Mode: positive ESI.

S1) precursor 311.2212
294.2145:235 293.2111:999[C18H29O3+] 275.2004:351[C18H27O2+] 151.1120:295[C10H15O+] 125.0963:643[C8H13O+] 109.1014:238[C8H13+] 107.0857:289[C8H11+] 95.0856:369[C7H11+] 93.0701:252[C7H9+] 81.0701:381[C6H9+] 69.0703:247[C5H9+] 67.0546:272[C5H7+] 57.0704:252[C4H9+] 55.0184:239[C3H3O+]
Best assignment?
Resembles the [M+H]+ spectrum of FA 18:2;O (m/z 297.2424); the precursor differs by +O -H2. That gives C18H30O4 ([M+H]+). Treat the relationship as a lead only. Eluted at 231 s.

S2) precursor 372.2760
125.0964:85[C8H13O+] 121.1011:59[C9H13+] 111.0806:240[C7H11O+] 109.1012:72[C8H13+] 107.0856:79[C8H11+] 95.0857:89[C7H11+] 95.0492:64[C6H7O+] 94.0732:60 93.0700:999[C7H9+] 91.0543:158[C7H7+] 85.0286:90[C4H5O2+] 83.0857:74[C6H11+] 81.0701:104[C6H9+] 57.0704:57[C4H9+]
What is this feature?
Best ion formula, uncertain: C20H38NO5+. Eluted at 234 s.

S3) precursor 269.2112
251.2005:317[C16H27O2+] 233.1900:110[C16H25O+] 223.2062:141[C15H27O+] 155.1068:999[C9H15O2+] 141.1274:204[C9H17O+] 135.1169:135[C10H15+] 125.0962:124[C8H13O+] 119.0856:167[C9H11+] 109.1013:127[C8H13+] 99.0805:263[C6H11O+] 95.0856:222[C7H11+] 81.0701:237[C6H9+] 71.0858:263[C5H11+] 67.0546:126[C5H7+]
What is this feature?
Composition C16H29O3+; not identified further. Eluted at 238 s.

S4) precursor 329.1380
293.2108:172 275.2003:160 164.0789:117 163.0755:999[C10H11O2+] 151.1118:118[C10H15O+] 149.0599:754[C9H9O2+] 125.0962:775[C8H13O+] 119.0492:350[C8H7O+] 97.1012:112[C7H13+] 95.0855:115[C7H11+] 93.0700:160[C7H9+] 81.0701:141[C6H9+] 55.0547:149[C4H7+] 55.0184:260[C3H3O+]
Best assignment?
C19H21O5+; most likely C19H20O5 as [M+H]+. No structure assigned. Eluted at 240 s.

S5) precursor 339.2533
339.2530:145[C20H35O4+ precursor] 321.2428:294[C20H33O3+] 283.1536:150 237.1123:900 209.1174:999[C12H17O3+] 135.1168:167[C10H15+] 121.1013:349[C9H13+] 107.0857:193[C8H11+] 95.0856:285[C7H11+] 93.0700:286[C7H9+] 81.0701:335[C6H9+] 79.0544:166[C6H7+] 71.0495:183[C4H7O+] 67.0546:168[C5H7+]
Annotation?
Composition C20H35O4+; not identified further. Eluted at 248 s.

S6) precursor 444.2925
293.2113:140[C18H29O3+] 211.1693:135[C13H23O2+] 151.1121:162[C10H15O+] 143.1068:279[C8H15O2+] 127.1117:88[C8H15O+] 125.0962:999[C8H13O+] 121.1014:86[C9H13+] 109.1015:98[C8H13+] 107.0856:506[C8H11+] 99.0805:139[C6H11O+] 95.0856:168[C7H11+] 93.0700:130[C7H9+] 81.0701:113[C6H9+] 71.0859:141[C5H11+]
Which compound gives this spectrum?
C23H42NO7+; most likely C23H38O7 as [M+NH4]+. No structure assigned. Eluted at 249 s.

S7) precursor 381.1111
381.1115:999[C20H22KO5+ precursor] 159.1169:325[C12H15+] 135.1167:324[C10H15+] 127.1115:348[C8H15O+] 123.0805:295 121.1014:244[C9H13+] 107.0854:187[C8H11+] 99.0805:322[C6H11O+] 95.0857:590[C7H11+] 93.0699:464[C7H9+] 87.0442:189[C4H7O2+] 81.0700:414[C6H9+] 71.0857:427[C5H11+] 57.0703:331[C4H9+]
Best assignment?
Ion C20H22KO5+; neutral C20H22O5, RDBE 10; structure open. Eluted at 254 s.

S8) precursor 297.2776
297.2785:999[C19H37O2+ precursor] 121.1017:260[C9H13+] 109.1012:335[C8H13+] 107.0856:181[C8H11+] 97.1012:220[C7H13+] 95.0856:606[C7H11+] 93.0698:225[C7H9+] 85.0648:207[C5H9O+] 83.0857:341[C6H11+] 81.0701:518[C6H9+] 69.0702:373[C5H9+] 67.0547:243[C5H7+] 57.0705:389[C4H9+] 57.0340:187[C3H5O+]
What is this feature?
C19H37O2+; most likely C19H36O2 as [M+H]+. No structure assigned. Eluted at 301 s.

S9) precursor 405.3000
405.2996:999[C25H41O4+ precursor] 359.2931:136[C24H39O2+] 316.7058:44 195.9176:45 184.8887:47 135.0027:73 109.1014:51[C8H13+] 99.0436:39[C5H7O2+] 95.0856:54[C7H11+] 90.9767:84 87.0442:163[C4H7O2+] 81.0700:41[C6H9+] 71.0861:40[C5H11+] 57.0704:86[C4H9+]
What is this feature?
Composition C25H41O4+; not identified further. Eluted at 306 s.
Candidates for C25H40O4 [M+H]+, with the chance of each: CC(=O)OC1CCC2C3CCC4CC(C5(C)OCCO5)CCC4(C)C3CCC12C 0.14; CC1(C2CCC3C4CCC5CC(CC(=O)O)CCC5(C)C4CCC32C)OCCO1 0.06; (2-octanoyloxyphenyl) 2-methyldecanoate, CCCCCCCCC(C)C(=O)Oc1ccccc1OC(=O)CCCCCCC 0.04; something else 0.76

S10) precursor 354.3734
354.3734:999[C23H48NO+ precursor] 284.2947:120[C18H38NO+] 253.2422:20 128.8954:20 116.8925:23 109.1010:21[C8H13+] 103.0753:25 88.1128:30[C5H14N+] 81.0701:33[C6H9+] 71.0858:33[C5H11+] 57.0704:40[C4H9+]
What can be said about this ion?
Composition C23H48NO+; not identified further. Eluted at 348 s.
Candidates for C23H47NO [M+H]+, with the chance of each: N-(3-methylbutyl)octadecanamide, CCCCCCCCCCCCCCCCCC(=O)NCCC(C)C 0.20; N-(3-methylbutan-2-yl)octadecanamide, CCCCCCCCCCCCCCCCCC(=O)NC(C)C(C)C 0.06; N-pentan-3-yloctadecanamide, CCCCCCCCCCCCCCCCCC(=O)NC(CC)CC 0.05; amylamine-C18:0, CCCCCCCCCCCCCCCCCC(=O)NCCCCC 0.04; something else 0.65

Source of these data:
Species: Homo sapiens
Instrument: Q Exactive
Sample metadata: time: day 4; extract: ethanol-water (9:1); material: oral cavity swab; method: C18 reverse phase, positive ESI, Q Exactive
